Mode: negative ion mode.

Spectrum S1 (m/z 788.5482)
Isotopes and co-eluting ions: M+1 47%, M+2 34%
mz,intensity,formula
78.9587,32,
168.0432,37,
241.2177,368,C15H29O2-
279.2334,999,C18H31O2-
280.2373,64,
303.2344,53,C20H31O2-
305.2501,42,C20H33O2-
728.5250,399,C40H75NO8P- loss of C2H4O2
729.5300,45,
788.5382,100,C42H79NO10P- precursor
Interpretation: [M+HCOO]- of PC 15:0_18:2, C41H78NO8P (rule-based lipid annotation). Eluted at 8.3 min. CE 28.

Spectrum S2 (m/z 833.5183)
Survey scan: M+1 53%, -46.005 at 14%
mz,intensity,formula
78.9587,276,O3P-
96.9699,58,H2O4P-
152.9962,278,C3H6O5P-
223.0017,111,C6H8O7P-
241.0122,480,C6H10O8P-
255.2333,796,C16H31O2-
279.2335,803,C18H31O2-
280.2368,53,
283.2650,97,C18H35O2-
284.2679,59,
297.0390,57,C9H14O9P-
391.2265,113,C19H36O6P-
553.2792,65,C25H46O11P-
833.5204,999,C43H78O13P- precursor
Interpretation: Fragments are those of a phosphatidylinositol. Mass fits PI 16:0_18:2, C43H79O13P, as [M-H]-. Eluted at 8.3 min. CE 28.

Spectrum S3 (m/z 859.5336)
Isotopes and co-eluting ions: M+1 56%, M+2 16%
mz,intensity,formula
78.9587,227,O3P-
96.9695,60,H2O4P-
152.9962,175,C3H6O5P-
223.0016,114,C6H8O7P-
241.0120,461,C6H10O8P-
259.0221,48,C6H12O9P-
279.2337,707,C18H31O2-
280.2362,52,
281.2492,761,C18H33O2-
297.0396,44,C9H14O9P-
300.9845,41,
417.2424,113,C21H38O6P-
579.2955,48,C27H48O11P-
859.5356,999,C45H80O13P- precursor
Interpretation: Level 3: PI 18:1_18:2 | C45H81O13P | [M-H]-. Eluted at 8.3 min. CE 28.

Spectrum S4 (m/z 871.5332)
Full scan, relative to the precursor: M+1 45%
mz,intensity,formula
78.9587,211,O3P-
96.9699,66,H2O4P-
152.9963,185,C3H6O5P-
223.0016,97,C6H8O7P-
241.0123,446,C6H10O8P-
259.0222,44,C6H12O9P-
259.2439,44,C19H31-
269.2489,708,C17H33O2-
270.2520,38,
297.0392,57,C9H14O9P-
303.2339,443,C20H31O2-
405.2421,94,C20H38O6P-
567.2967,61,C26H48O11P-
871.5363,999,C46H80O13P- precursor
Interpretation: Level 3: PI 17:0_20:4 | C46H81O13P | [M-H]-. Eluted at 8.3 min. CE 28.

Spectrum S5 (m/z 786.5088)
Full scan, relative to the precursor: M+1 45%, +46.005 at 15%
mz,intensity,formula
59.0143,88,C2H3O2-
78.9587,172,O3P-
140.0120,178,C2H7NO4P-
196.0377,122,C5H11NO5P-
235.1711,110,C15H23O2-
279.2333,731,C18H31O2-
281.2516,716,
283.2377,120,
303.2336,107,C20H31O2-
325.2180,243,C22H29O2-
327.2339,370,C22H31O2-
476.2787,59,C23H43NO7P-
726.5178,83,
786.5095,999,C45H73NO8P- precursor
Interpretation: phosphatidylethanolamine; PE 18:2_22:6; C45H74NO8P; [M-H]-. Eluted at 8.2 min. CE 28.

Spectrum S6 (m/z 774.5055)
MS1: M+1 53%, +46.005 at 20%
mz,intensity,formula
78.9587,114,O3P-
140.0120,99,C2H7NO4P-
196.0389,79,C5H11NO5P-
251.2021,141,C16H27O2-
255.2344,79,C16H31O2-
267.2332,999,C17H31O2-
268.2367,75,
281.2493,599,C18H33O2-
282.2527,377,
283.2430,236,C21H31-
327.2337,575,C22H31O2-
464.2794,79,C22H43NO7P-
714.5082,105,
774.5144,775,C44H73NO8P- precursor
Interpretation: Lipid: PE 17:1_22:6 (C44H74NO8P, [M-H]-). Double-bond positions are not determined. Eluted at 8.3 min. CE 28.

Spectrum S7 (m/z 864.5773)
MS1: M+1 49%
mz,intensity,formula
78.9587,98,O3P-
152.9961,77,C3H6O5P-
168.0435,67,C4H11NO4P-
224.0693,62,C7H15NO5P-
269.2490,680,C17H33O2-
270.2519,40,
283.2435,133,C21H31-
283.2690,69,
327.2337,353,C22H31O2-
494.3253,58,C24H49NO7P-
723.4987,96,C41H72O8P-
804.5565,999,C46H79NO8P- loss of C2H4O2
805.5599,174,
864.5741,159,C48H83NO10P- precursor
Interpretation: Lipid: PC 17:0_22:6 (C47H82NO8P, [M+HCOO]-). Eluted at 8.4 min. CE 28.

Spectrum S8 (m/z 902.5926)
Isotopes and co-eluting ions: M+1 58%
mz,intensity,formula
78.9586,89,O3P-
152.9963,40,C3H6O5P-
168.0434,52,C4H11NO4P-
224.0694,48,C7H15NO5P-
229.1963,38,
283.2374,152,
283.2702,46,
300.9703,52,
307.2651,617,C20H35O2-
327.2337,356,C22H31O2-
532.3418,43,C27H51NO7P-
790.5402,70,C45H77NO8P-
842.5726,999,C49H81NO8P- loss of C2H4O2
843.5761,194,
Interpretation: Head-group and chain ions give phosphatidylcholine: PC 20:2_22:6, C50H84NO8P, [M+HCOO]-. Eluted at 8.4 min. CE 28.

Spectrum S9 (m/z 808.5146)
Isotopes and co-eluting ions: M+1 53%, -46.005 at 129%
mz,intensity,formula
78.9587,276,O3P-
96.9699,40,H2O4P-
152.9961,495,C3H6O5P-
255.2336,50,C16H31O2-
283.2647,999,C18H35O2-
284.2684,67,
301.2181,125,C20H29O2-
419.2582,112,
437.2685,58,C21H42O7P-
721.4827,196,C41H70O8P- loss of C3H5NO2
808.5154,360,C44H75NO10P- precursor
Interpretation: Head-group and chain ions give phosphatidylserine: PS 18:0_20:5, C44H76NO10P, [M-H]-. Eluted at 8.3 min. CE 28.

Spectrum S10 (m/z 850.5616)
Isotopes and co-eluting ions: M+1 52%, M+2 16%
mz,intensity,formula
78.9587,45,O3P-
168.0434,50,C4H11NO4P-
224.0697,46,C7H15NO5P-
255.2334,552,C16H31O2-
283.2436,166,C21H31-
327.2338,319,C22H31O2-
480.3081,60,
790.5411,999,C45H77NO8P- loss of C2H4O2
791.5450,270,
850.5632,116,C47H81NO10P- precursor
Interpretation: PC 16:0_22:6, C46H80NO8P, [M+HCOO]-; phosphatidylcholine by its class-specific fragments. Eluted at 8.3 min. CE 28.

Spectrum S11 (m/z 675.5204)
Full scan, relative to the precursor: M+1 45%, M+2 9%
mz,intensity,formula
629.5152,999,C40H69O5- loss of CH2O2
630.5184,136,
Interpretation: The ion is C41H71O7-. Confidence 0.91. Eluted at 8.2 min. CE 28.

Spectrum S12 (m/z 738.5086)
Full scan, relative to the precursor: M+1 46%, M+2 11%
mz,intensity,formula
140.0121,34,
277.2178,83,C18H29O2-
279.2334,999,C18H31O2-
280.2365,62,
281.2489,73,C18H33O2-
738.5090,273,C41H73NO8P- precursor
Interpretation: Lipid: PE 18:2_18:2 (C41H74NO8P, [M-H]-). Chain lengths come from the fragments; sn-positions and double-bond positions are open. Eluted at 8.4 min. CE 28.

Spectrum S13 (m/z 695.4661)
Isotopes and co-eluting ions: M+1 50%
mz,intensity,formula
78.9587,272,O3P-
96.9700,38,
152.9962,401,C3H6O5P-
255.2333,97,C16H31O2-
279.2334,999,C18H31O2-
280.2367,67,
300.9636,38,
415.2264,169,C21H36O6P-
433.2358,35,
695.4677,414,C39H68O8P- precursor
Interpretation: Head-group and chain ions give phosphatidic acid: PA 18:2_18:2, C39H69O8P, [M-H]-. Eluted at 8.2 min. CE 28.

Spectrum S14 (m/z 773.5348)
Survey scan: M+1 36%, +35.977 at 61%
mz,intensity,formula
267.2331,39,
281.2492,999,C18H33O2-
282.2525,72,
773.5353,216,C42H78O10P- precursor
Interpretation: Level 3: PG 18:1_18:1 | C42H79O10P | [M-H]-. Eluted at 8.3 min. CE 28.

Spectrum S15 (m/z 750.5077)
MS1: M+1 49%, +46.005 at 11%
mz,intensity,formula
59.0140,72,C2H3O2-
78.9587,79,O3P-
140.0118,79,C2H7NO4P-
196.0378,56,C5H11NO5P-
241.2179,40,
255.2333,55,C16H31O2-
259.2426,87,C19H31-
267.2331,634,C17H31O2-
300.9568,37,
303.2337,999,C20H31O2-
304.2376,77,
329.2503,42,C22H33O2-
464.2767,58,
750.5101,628,C42H73NO8P- precursor
Interpretation: phosphatidylethanolamine; PE 17:1_20:4; C42H74NO8P; [M-H]-. Eluted at 8.4 min. CE 28.

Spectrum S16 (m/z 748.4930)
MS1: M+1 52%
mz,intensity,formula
59.0141,72,C2H3O2-
78.9588,115,O3P-
140.0121,123,C2H7NO4P-
196.0382,89,C5H11NO5P-
229.1965,44,C17H25-
241.2176,999,C15H29O2-
242.2214,51,
255.2351,33,
283.2434,225,C21H31-
327.2337,494,C22H31O2-
328.2368,40,
438.2632,66,C20H41NO7P-
748.4938,740,C42H71NO8P- precursor
Interpretation: Level 3: PE 15:0_22:6 | C42H72NO8P | [M-H]-. Eluted at 8.2 min. CE 28.

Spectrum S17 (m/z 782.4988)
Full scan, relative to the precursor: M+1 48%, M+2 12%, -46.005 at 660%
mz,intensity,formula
78.9587,266,O3P-
96.9699,40,H2O4P-
152.9961,464,C3H6O5P-
255.2332,999,C16H31O2-
256.2365,65,
283.2637,49,C18H35O2-
303.2338,163,C20H31O2-
391.2267,122,C19H36O6P-
409.2369,59,C19H38O7P-
695.4663,145,C39H68O8P- loss of C3H5NO2
782.5025,269,C42H73NO10P- precursor
Interpretation: PS 16:0_20:4, C42H74NO10P, [M-H]-; phosphatidylserine by its class-specific fragments. Eluted at 8.2 min. CE 28.

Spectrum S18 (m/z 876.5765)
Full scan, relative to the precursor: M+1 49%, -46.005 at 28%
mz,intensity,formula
78.9586,85,O3P-
168.0434,86,C4H11NO4P-
224.0701,64,C7H15NO5P-
259.2434,71,C19H31-
279.2336,181,C18H31O2-
281.2484,92,C18H33O2-
300.9573,46,
303.2337,699,C20H31O2-
304.2362,45,
305.2493,537,C20H33O2-
329.2487,55,C22H33O2-
816.5563,999,C47H79NO8P- loss of C2H4O2
817.5616,194,
876.5753,143,C49H83NO10P- precursor
Interpretation: PC 20:3_20:4, C48H82NO8P, [M+HCOO]-; phosphatidylcholine by its class-specific fragments. Eluted at 8.2 min. CE 28.

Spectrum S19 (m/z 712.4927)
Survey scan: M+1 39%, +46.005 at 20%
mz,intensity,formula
78.9584,33,
140.0123,40,
253.2174,405,C16H29O2-
279.2334,999,C18H31O2-
280.2374,62,
300.9602,30,
712.4927,343,C39H71NO8P- precursor
Interpretation: [M-H]- of PE 16:1_18:2, C39H72NO8P (rule-based lipid annotation). Eluted at 8.3 min. CE 28.

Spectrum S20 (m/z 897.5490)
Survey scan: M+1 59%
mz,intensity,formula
78.9586,172,O3P-
89.0244,108,C3H5O3-
96.9699,56,H2O4P-
112.9859,119,
152.9960,171,C3H6O5P-
223.0006,79,
241.0119,346,C6H10O8P-
255.2305,54,
283.2630,80,
295.2645,464,C19H35O2-
300.9743,102,
303.2337,247,C20H31O2-
327.2320,50,C15H36O5P-
897.5544,999,C48H82O13P- precursor
Interpretation: Fragments are those of a phosphatidylinositol. Mass fits PI 19:1_20:4, C48H83O13P, as [M-H]-. Double-bond positions are not determined. Eluted at 8.4 min. CE 28.

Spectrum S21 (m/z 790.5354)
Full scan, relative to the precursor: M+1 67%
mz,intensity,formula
59.0141,50,C2H3O2-
78.9587,95,O3P-
168.0435,103,C4H11NO4P-
224.0698,76,C7H15NO5P-
229.1961,51,C17H25-
255.2334,999,C16H31O2-
256.2367,62,
281.2494,39,
283.2436,225,C21H31-
327.2339,559,C22H31O2-
328.2374,46,
480.3101,74,C23H47NO7P-
790.5414,733,C45H77NO8P- precursor
Interpretation: Ion C45H77NO8P-, likely [M-H]- of C45H78NO8P; structure open. Confidence 0.99. Eluted at 8.3 min. CE 28.
Possible structures for C45H78NO8P [M-H]- (probability): PE-NMe2(16:0/22:6(4Z,7Z,10Z,13Z,16Z,19Z)), CCC=CCC=CCC=CCC=CCC=CCC=CCCC(=O)OC(COC(=O)CCCCCCCCCCCCCCC)COP(=O)(O)OCCN(C)C (0.22); PE-NMe2(22:6(4Z,7Z,10Z,13Z,16Z,19Z)/16:0), CCC=CCC=CCC=CCC=CCC=CCC=CCCC(=O)OCC(COP(=O)(O)OCCN(C)C)OC(=O)CCCCCCCCCCCCCCC (0.17); something else (0.61)

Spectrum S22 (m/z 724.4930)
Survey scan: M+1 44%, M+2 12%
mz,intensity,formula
78.9584,47,O3P-
97.0048,41,
140.0113,71,C2H7NO4P-
196.0379,56,C5H11NO5P-
239.7512,35,
241.1920,50,
241.2181,668,C15H29O2-
242.2200,70,
259.2428,87,C19H31-
300.9470,108,
303.2339,999,C20H31O2-
304.2377,67,
438.2590,39,
724.4943,726,C40H71NO8P- precursor
Interpretation: Lipid: PE 15:0_20:4 (C40H72NO8P, [M-H]-). Eluted at 8.4 min. CE 28.

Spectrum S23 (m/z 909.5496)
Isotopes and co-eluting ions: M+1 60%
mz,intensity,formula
78.9587,188,O3P-
96.9698,49,H2O4P-
101.0611,29,C5H9O2-
152.9961,156,C3H6O5P-
223.0015,87,C6H8O7P-
241.0122,360,C6H10O8P-
259.0229,34,C6H12O9P-
283.2665,509,
284.2695,27,
297.0385,42,C9H14O9P-
327.2339,124,C22H31O2-
419.2583,70,
581.3098,50,C27H50O11P-
909.5516,999,C49H82O13P- precursor
Interpretation: Level 3: PI 18:0_22:6 | C49H83O13P | [M-H]-. Double-bond positions are not determined. Eluted at 8.4 min. CE 28.

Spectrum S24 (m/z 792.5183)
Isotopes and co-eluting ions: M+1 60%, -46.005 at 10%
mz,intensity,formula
59.0140,105,C2H3O2-
78.9586,154,O3P-
152.9956,91,C3H6O5P-
255.2330,239,C16H31O2-
259.2431,77,C19H31-
277.2186,162,C18H29O2-
279.2327,177,C18H31O2-
281.2493,668,C18H33O2-
282.2515,85,
300.9733,235,
303.2340,845,C20H31O2-
304.2363,93,
740.5226,118,
792.5240,999,C44H75NO9P- precursor
Interpretation: Ion formula probably C44H75NO9P-. This ion alone may not settle the call. Confidence 0.61. Eluted at 8.2 min. CE 28.

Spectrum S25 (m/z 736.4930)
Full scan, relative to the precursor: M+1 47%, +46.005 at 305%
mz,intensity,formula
59.0140,43,C2H3O2-
78.9589,61,O3P-
140.0123,91,C2H7NO4P-
196.0385,71,C5H11NO5P-
253.2176,756,C16H29O2-
254.2209,42,
259.2436,78,C19H31-
303.2339,999,C20H31O2-
304.2374,68,
450.2632,51,C21H41NO7P-
736.4938,627,C41H71NO8P- precursor
Interpretation: Head-group and chain ions give phosphatidylethanolamine: PE 16:1_20:4, C41H72NO8P, [M-H]-. Eluted at 8.2 min. CE 28.

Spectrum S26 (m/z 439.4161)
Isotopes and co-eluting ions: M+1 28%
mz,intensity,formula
59.0141,563,C2H3O2-
73.0289,77,C3H5O2-
217.2603,44,
319.8190,29,
439.4176,999,C28H55O3- precursor
Interpretation: The ion is C28H55O3-. Confidence 0.95. Eluted at 8.2 min. CE 28.

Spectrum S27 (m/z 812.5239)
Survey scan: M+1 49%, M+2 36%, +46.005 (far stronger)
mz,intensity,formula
59.0141,65,C2H3O2-
78.9586,120,O3P-
140.0122,141,C2H7NO4P-
196.0385,118,C5H11NO5P-
279.2333,67,C18H31O2-
283.2430,239,C21H31-
303.2339,126,C20H31O2-
305.2495,999,C20H33O2-
306.2525,77,
327.2334,566,C22H31O2-
328.2381,50,
502.2900,73,
752.5260,107,
812.5254,817,C47H75NO8P- precursor
Interpretation: phosphatidylethanolamine; PE 20:3_22:6; C47H76NO8P; [M-H]-. Eluted at 8.2 min. CE 28.

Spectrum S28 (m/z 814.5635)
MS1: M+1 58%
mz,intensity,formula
78.9587,34,
168.0435,49,C4H11NO4P-
241.2184,92,C15H29O2-
267.2332,346,C17H31O2-
269.2498,34,
277.2179,110,C18H29O2-
279.2335,999,C18H31O2-
280.2367,89,
300.9413,55,
300.9831,79,
305.2499,268,C20H33O2-
754.5403,750,C42H77NO8P- loss of C2H4O2
755.5506,132,C42H78NO8P-•
814.5599,146,C44H81NO10P- precursor
Interpretation: Lipid: PC 17:1_18:2 (C43H80NO8P, [M+HCOO]-). Eluted at 8.4 min. CE 28.

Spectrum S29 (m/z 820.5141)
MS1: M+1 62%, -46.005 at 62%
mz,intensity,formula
78.9587,242,O3P-
96.9699,34,
152.9961,488,C3H6O5P-
269.2490,999,C17H33O2-
270.2504,59,
283.2416,37,
300.9646,82,
327.2328,69,C22H31O2-
405.2420,119,C20H38O6P-
423.2516,56,C20H40O7P-
733.4830,200,C42H70O8P- loss of C3H5NO2
734.4803,37,
820.5170,401,C45H75NO10P- precursor
Interpretation: Head-group and chain ions give phosphatidylserine: PS 17:0_22:6, C45H76NO10P, [M-H]-. Eluted at 8.3 min. CE 28.

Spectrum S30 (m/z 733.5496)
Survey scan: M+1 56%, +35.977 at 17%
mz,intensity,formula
78.9587,610,O3P-
168.0435,663,C4H11NO4P-
300.9509,112,
673.5295,999,C37H74N2O6P- loss of C2H4O2
674.5334,172,
Interpretation: SM 33:1;O2, C38H77N2O6P, [M+HCOO]-; sphingomyelin by its class-specific fragments. Eluted at 8.3 min. CE 28.

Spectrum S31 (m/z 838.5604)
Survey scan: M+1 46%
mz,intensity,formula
78.9587,61,O3P-
168.0436,72,C4H11NO4P-
224.0697,56,C7H15NO5P-
241.2180,65,C15H29O2-
255.2331,45,C16H31O2-
259.2430,92,C19H31-
267.2331,630,C17H31O2-
268.2365,40,
303.2337,874,C20H31O2-
304.2364,67,
329.2495,82,C22H33O2-
778.5407,999,C44H77NO8P- loss of C2H4O2
779.5449,186,
838.5577,146,C46H81NO10P- precursor
Interpretation: Lipid: PC 17:1_20:4 (C45H80NO8P, [M+HCOO]-). Eluted at 8.3 min. CE 28.

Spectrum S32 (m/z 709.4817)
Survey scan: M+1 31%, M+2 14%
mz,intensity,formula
59.0140,83,C2H3O2-
78.9585,63,O3P-
110.9858,106,CH4O4P-
167.0110,68,C4H8O5P-
186.8253,60,
255.2332,999,C16H31O2-
259.2422,93,
300.9789,69,
303.2337,996,C20H31O2-
304.2381,70,
361.0031,53,
423.2538,91,C20H40O7P-
663.6060,69,
709.4803,688,C40H70O8P- precursor
Interpretation: The ion is C40H70O8P-. Class: Glycerophospholipids. Confidence 1.00. Eluted at 8.4 min. CE 28.

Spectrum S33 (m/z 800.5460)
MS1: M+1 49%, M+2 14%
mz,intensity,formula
168.0433,44,C4H11NO4P-
253.2176,389,C16H29O2-
279.2334,999,C18H31O2-
280.2372,65,
740.5250,408,C41H75NO8P- loss of C2H4O2
741.5272,75,
800.5472,65,C43H79NO10P- precursor
Interpretation: Lipid: PC 16:1_18:2 (C42H78NO8P, [M+HCOO]-). Eluted at 8.2 min. CE 28.

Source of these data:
Organism: Mus musculus
Instrument: Thermo Q Exactive HF hybrid Orbitrap
Run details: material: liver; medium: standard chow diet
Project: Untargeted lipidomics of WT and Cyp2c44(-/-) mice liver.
